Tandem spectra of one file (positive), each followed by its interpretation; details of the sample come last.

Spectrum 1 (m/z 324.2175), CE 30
strong (>30%): 149.0238 [C8H5O3+]
medium (5-30%): 80.9477 113.0464 219.2076
What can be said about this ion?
Composition C18H30NO4+; not identified further. Class: Benzene and substituted derivatives. tR 616 s.

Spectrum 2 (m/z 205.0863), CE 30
strong (>30%): 149.0236 [C8H5O3+]
Identity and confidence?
Composition C12H13O3+; not identified further. tR 615 s.
Possible structures (probability): 4-acetyl-2-prop-2-enoxybenzaldehyde, C=CCOc1cc(C(C)=O)ccc1C=O as [M+H]+, p=0.07; Monobutyl phthalate, CCCCOC(=O)c1ccccc1C(=O)O as [M+H-H2O]+, p=0.04; not listed, p=0.89

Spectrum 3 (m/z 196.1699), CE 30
strong (>30%): 196.1699 [C12H22NO+ (precursor)]
weak (<5%): 81.0700 [C6H9+] 84.0445 [C4H6NO+] 95.0859 [C7H11+]
Which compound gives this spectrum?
Composition C12H22NO+; not identified further. tR 614 s.

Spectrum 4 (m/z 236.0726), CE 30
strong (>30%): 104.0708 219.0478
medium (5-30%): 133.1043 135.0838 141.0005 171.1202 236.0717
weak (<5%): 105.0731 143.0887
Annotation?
No annotation. tR 615 s.

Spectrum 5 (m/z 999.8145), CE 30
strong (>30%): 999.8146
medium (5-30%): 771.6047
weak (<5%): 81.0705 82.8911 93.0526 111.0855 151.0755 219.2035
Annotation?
Not annotated. tR 615 s.

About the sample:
Source: Arabidopsis thaliana
Mass spectrometer: Thermo Q Exactive HF hybrid Orbitrap
Method: lipidomics, CSH C18, positive mode
Material: plant tissue
Title: Arabidopsis Nit1 knockout metabolomics
Accession: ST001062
